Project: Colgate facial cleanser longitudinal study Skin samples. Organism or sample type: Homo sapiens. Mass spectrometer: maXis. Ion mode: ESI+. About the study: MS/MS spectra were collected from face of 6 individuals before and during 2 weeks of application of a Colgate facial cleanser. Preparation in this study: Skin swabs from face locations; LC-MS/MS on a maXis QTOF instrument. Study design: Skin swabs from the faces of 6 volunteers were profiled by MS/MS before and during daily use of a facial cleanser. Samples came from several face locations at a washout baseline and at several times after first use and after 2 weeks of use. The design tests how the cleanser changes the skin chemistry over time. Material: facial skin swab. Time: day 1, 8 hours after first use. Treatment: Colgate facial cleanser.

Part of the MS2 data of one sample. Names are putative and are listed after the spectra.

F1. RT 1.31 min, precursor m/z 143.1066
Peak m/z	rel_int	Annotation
97.1005	10	C7H13+ loss of CH2O2
97.9695	22
115.0761	18	C6H11O2+ loss of C2H4
117.9856	29
125.0948	77	C8H13O+ loss of H2O
143.1060	100	C8H15O2+ (precursor)
F2. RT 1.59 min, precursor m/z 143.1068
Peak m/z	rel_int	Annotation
83.0814	20
84.9594	15
97.1014	40	C7H13+ loss of CH2O2
113.9619	28
125.0962	47	C8H13O+ loss of H2O
143.1050	100	C8H15O2+ (precursor)
F3. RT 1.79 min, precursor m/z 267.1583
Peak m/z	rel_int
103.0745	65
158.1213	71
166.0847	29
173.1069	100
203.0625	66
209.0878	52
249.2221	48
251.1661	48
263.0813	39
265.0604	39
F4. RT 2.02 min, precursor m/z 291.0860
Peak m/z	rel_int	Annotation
123.0435	48	C7H7O2+ loss of C8H8O4
139.0379	100	C7H7O3+ loss of C8H8O3
161.0597	15	C10H9O2+ loss of C5H6O4
165.0552	33	C9H9O3+ loss of C6H6O3
176.0581	5
177.0541	4	C10H9O3+ loss of C5H6O3
207.0654	17	C11H11O4+ loss of C4H4O2
255.0641	4
273.0766	13	C15H13O5+ loss of H2O
291.0862	94	C15H15O6+ (precursor)
F5. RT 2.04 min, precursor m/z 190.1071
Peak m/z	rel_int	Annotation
121.9735	9
139.9865	4
144.1018	100	C7H14NO2+ loss of CH2O2
145.1079	9
172.0964	27	C8H14NO3+ loss of H2O
173.0902	10
180.9743	8
190.1075	47	C8H16NO4+ (precursor)
F6. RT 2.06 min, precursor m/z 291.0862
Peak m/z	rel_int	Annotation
123.0430	47	C7H7O2+ loss of C8H8O4
124.0478	5
127.0423	4
139.0388	94	C7H7O3+ loss of C8H8O3
140.0408	5
147.0473	5
165.0553	39	C9H9O3+ loss of C6H6O3
179.0667	4
273.0759	6	C15H13O5+ loss of H2O
291.0861	100	C15H15O6+ (precursor)
F7. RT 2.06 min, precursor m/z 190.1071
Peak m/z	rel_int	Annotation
95.0858	7	C7H11+ loss of CH5NO4
112.1136	8
118.0842	7
126.1258	9
130.1200	6
144.1026	100	C7H14NO2+ loss of CH2O2
154.1237	10
172.0957	31	C8H14NO3+ loss of H2O
172.1368	12
190.1061	58	C8H16NO4+ (precursor)
F8. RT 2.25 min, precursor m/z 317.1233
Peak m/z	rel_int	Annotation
167.0686	34	C9H11O3+ loss of C5H10O5
182.0563	18
185.0807	25	C9H13O4+ loss of C5H8O4
194.0578	41
197.0797	48	C10H13O4+ loss of C4H8O4
209.0805	100	C11H13O4+ loss of C3H8O4
219.1039	18
227.0914	32	C11H15O5+ loss of C3H6O3
263.0909	24	C14H15O5+ loss of 3 H2O
281.1032	58	C14H17O6+ loss of 2 H2O
F9. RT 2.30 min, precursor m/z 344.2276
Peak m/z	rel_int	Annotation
89.0591	3
133.0886	12
163.0768	4
177.1135	8
181.0464	3
214.1169	3
239.1481	5	C10H23O6+ (piece *OCCOCCOCCOCCOCCO)
327.2014	100	C14H31O8+ loss of NH3
328.2050	13
344.2271	10	C14H34NO8+ (precursor)
F10. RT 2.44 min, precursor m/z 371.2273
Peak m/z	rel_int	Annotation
89.0600	7	C4H9O2+
133.0851	31	C6H13O3+
177.1121	29	C8H17O4+ loss of C8H18O5
178.1153	4
221.1376	6	C10H21O5+ loss of C6H14O4
239.1521	3
265.1659	3	C12H25O6+ loss of C4H10O3
283.1766	8	C12H27O7+ loss of C4H8O2
327.1990	13	C14H31O8+ loss of C2H4O
371.2274	100	C16H35O9+ (precursor)
F11. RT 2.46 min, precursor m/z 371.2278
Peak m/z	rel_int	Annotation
89.0593	12	C4H9O2+
131.0698	3	C6H11O3+
133.0859	37	C6H13O3+
177.1119	20	C8H17O4+ loss of C8H18O5
221.1384	5	C10H21O5+ loss of C6H14O4
222.1441	3
239.1460	3
283.1751	8	C12H27O7+ loss of C4H8O2
327.2055	6
371.2280	100	C16H35O9+ (precursor)
F12. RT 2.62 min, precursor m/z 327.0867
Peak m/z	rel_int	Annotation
111.0458	6
147.0454	9
175.0399	62	C10H7O3+ loss of C8H8O3
176.0393	12
189.0552	6	C11H9O3+ loss of C7H6O3
205.0510	13	C11H9O4+ loss of C7H6O2
269.0840	8
309.0765	14	C18H13O5+ loss of H2O
325.1624	16
327.0860	100	C18H15O6+ (precursor)
F13. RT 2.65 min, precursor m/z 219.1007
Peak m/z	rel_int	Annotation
129.0556	6	C6H9O3+ loss of C7H6
137.0639	8
153.0724	6
175.0766	5	C11H11O2+ loss of C2H4O
177.0424	6
178.9494	7
187.0759	7	C12H11O2+ loss of CH4O
189.0898	33	C12H13O2+ loss of CH2O
201.0906	12	C13H13O2+ loss of H2O
219.1008	100	C13H15O3+ (precursor)
F14. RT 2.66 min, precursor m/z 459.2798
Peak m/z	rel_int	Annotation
89.0591	23	C4H9O2+
133.0863	46	C6H13O3+
177.1116	34	C8H17O4+
178.1237	3
221.1374	10	C10H21O5+
265.1642	3	C12H25O6+ loss of C8H18O5
283.1701	4
327.2028	5	C14H31O8+ loss of C6H12O3
371.2297	4	C16H35O9+ loss of C4H8O2
459.2801	100	C20H43O11+ (precursor)
F15. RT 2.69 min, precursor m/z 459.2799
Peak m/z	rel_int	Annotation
89.0593	21	C4H9O2+ (piece *CCOCCO)
133.0857	42	C6H13O3+ (piece *CCOCCOCCO)
177.1125	29	C8H17O4+ (piece *CCOCCOCCOCCO)
178.1143	5
221.1361	9
265.1646	4	C12H25O6+ (piece *CCOCCOCCOCCOCCOCCO)
283.1748	6	C12H27O7+ (piece *OCCOCCOCCOCCOCCOCCO)
327.1975	4
415.2522	5	C18H39O10+ loss of C2H4O
459.2795	100	C20H43O11+ (precursor)
F16. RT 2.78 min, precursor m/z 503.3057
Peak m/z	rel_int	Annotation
89.0590	17	C4H9O2+
133.0861	48	C6H13O3+
177.1115	37	C8H17O4+
178.1184	4
221.1391	15	C10H21O5+
265.1654	8	C12H25O6+
327.2013	8	C14H31O8+ loss of C8H16O4
415.2521	7
459.2775	5
503.3071	100	C22H47O12+ (precursor)
F17. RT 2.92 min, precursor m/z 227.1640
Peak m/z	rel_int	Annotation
95.0842	12	C7H11+ loss of C6H12O3
109.1004	30	C8H13+ loss of C5H10O3
110.1025	11
127.0722	12
127.1124	49	C8H15O+ loss of C5H8O2
135.0810	15
151.1115	21	C10H15O+ loss of C3H8O2
173.1299	15
209.1537	100	C13H21O2+ loss of H2O
227.1639	89	C13H23O3+ (precursor)
F18. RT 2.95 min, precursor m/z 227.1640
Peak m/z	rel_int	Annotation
109.1025	59
127.1129	90	C8H15O+ loss of C5H8O2
151.1107	15	C10H15O+ loss of C3H8O2
153.0962	11
167.1381	14
169.1215	19	C10H17O2+ loss of C3H6O
191.1440	36	C13H19O+ loss of 2 H2O
209.1533	100	C13H21O2+ loss of H2O
225.1527	11
227.1655	96	C13H23O3+ (precursor)
F19. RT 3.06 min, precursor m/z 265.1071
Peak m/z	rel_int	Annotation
145.0634	8	C10H9O+ loss of C4H8O4
173.0594	50	C11H9O2+ loss of C3H8O3
190.0617	36
191.0651	16
205.0846	100	C12H13O3+ loss of C2H4O2
206.0865	16
217.0846	29	C13H13O3+ loss of CH4O2
223.0918	9
235.0922	15
265.1039	14	C14H17O5+ (precursor)
F20. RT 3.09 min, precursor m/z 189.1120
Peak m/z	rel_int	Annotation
97.1024	15
101.0950	3
125.0964	10	C8H13O+ loss of CH2O2 + H2O
126.0951	2
143.1092	7
153.0898	3	C9H13O2+ loss of 2 H2O
154.0864	2
171.1012	18	C9H15O3+ loss of H2O
172.1165	2
189.1118	100	C9H17O4+ (precursor)

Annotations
F1 (143.1066): Ion C8H15O2+, likely [M+H]+ of C8H14O2; structure open.
Structure candidates for C8H14O2 [M+H]+, most likely first: 0.35 CCCC1CCCC(=O)O1; 0.16 2,4-dimethyl-5-oxohexanal, CC(=O)C(C)CC(C)C=O; 0.06 6,7-dimethyloxepan-2-one, CC1CCCC(=O)OC1C; 0.04 gamma-Octanolactone, CCCCC1CCC(=O)O1; 0.39 not listed
F2 (143.1068): Ion C8H15O2+, likely [M+H]+ of C8H14O2; structure open.
Structure candidates for C8H14O2 [M+H]+, most likely first: 0.35 CCCC1CCCC(=O)O1; 0.07 Cyclohexylacetic acid, O=C(O)CC1CCCCC1; 0.05 4-butyl-2-methylidene-1,3-dioxolane, C=C1OCC(CCCC)O1; 0.05 gamma-Octanolactone, CCCCC1CCC(=O)O1; 0.48 not listed
F3 (267.1583): No confident match or formula.
F4 (291.0860): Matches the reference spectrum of epicatechin. Formula C15H14O6, ion [M+H]+, structure Oc1cc(O)c2c(c1)OC(c1ccc(O)c(O)c1)C(O)C2. Ambiguous: 3`,4,4`,5,7-Pentahydroxyflavan (Oc1cc(O)c2c(c1)OC(c1ccc(O)c(O)c1)CC2O) fits too. (Phenylpropanoids and polyketides > Flavonoids)
F5 (190.1071): The ion is C8H16NO4+. Likely class: Carboxylic acids and derivatives. Estimated probability 1.00.
F6 (291.0862): epicatechin, C15H14O6, [M+H]+, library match (level 2). SMILES Oc1cc(O)c2c(c1)OC(c1ccc(O)c(O)c1)C(O)C2 Ambiguous: 3`,4,4`,5,7-Pentahydroxyflavan (Oc1cc(O)c2c(c1)OC(c1ccc(O)c(O)c1)CC2O) fits too. Belongs to Flavonoids.
F7 (190.1071): The ion is C8H16NO4+. Likely class: Carboxylic acids and derivatives. Estimated probability 1.00.
F8 (317.1233): The ion is C14H21O8+. Possibly formed in the source. Estimated probability 1.00.
F9 (344.2276): C14H30O8, seen as [M+NH4]+; assigned to heptaethylene glycol, OCCOCCOCCOCCOCCOCCOCCO. Estimated probability 0.94.
Structure candidates for C14H30O8 [M+NH4]+, most likely first: 0.94 heptaethylene glycol, OCCOCCOCCOCCOCCOCCOCCO; 0.06 not listed
F10 (371.2273): The ion is C16H35O9+. Likely class: Organooxygen compounds. Estimated probability 1.00.
F11 (371.2278): The ion is C16H35O9+. Likely class: Organooxygen compounds. Estimated probability 1.00.
F12 (327.0867): The ion is C18H15O6+.
F13 (219.1007): The ion is C13H15O3+.
Structure candidates for C13H14O3 [M+H]+, most likely first: 0.05 (4,8-dimethoxynaphthalen-1-yl)methanol, COc1ccc(CO)c2c(OC)cccc12; 0.04 4,5-dimethoxytricyclo[6.2.1.02,7]undeca-2,4,6-trien-11-one, COc1cc2c(cc1OC)C1CCC2C1=O; 0.03 3,6-dimethoxytricyclo[6.2.1.02,7]undeca-2,4,6-trien-11-one, COc1ccc(OC)c2c1C1CCC2C1=O; 0.88 not listed
F14 (459.2798): [M+H]+ of C20H42O11. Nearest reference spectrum decaethylene glycol, C(COCCOCCOCCO)OCCOCCOCCOCCOCCOCCO; the fit is partial, so an isomer is as likely.
F15 (459.2799): Neutral formula C20H42O11 ([M+H]+); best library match decaethylene glycol, SMILES OCCOCCOCCOCCOCCOCCOCCOCCOCCOCCO. Belongs to Organic oxygen compounds > Organooxygen compounds.
F16 (503.3057): Tentative: undecaethylene glycol (C22H46O12, [M+H]+), OCCOCCOCCOCCOCCOCCOCCOCCOCCOCCOCCO, or a close isomer.
F17 (227.1640): Ion C13H23O3+, likely [M+H]+ of C13H22O3; structure open.
F18 (227.1640): Ion C13H23O3+, likely [M+H]+ of C13H22O3; structure open.
F19 (265.1071): The ion is C14H17O5+.
F20 (189.1120): Neutral formula C9H16O4 ([M+H]+); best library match Azelaic acid, SMILES O=C(O)CCCCCCCC(=O)O. Belongs to Lipids and lipid-like molecules > Fatty Acyls.
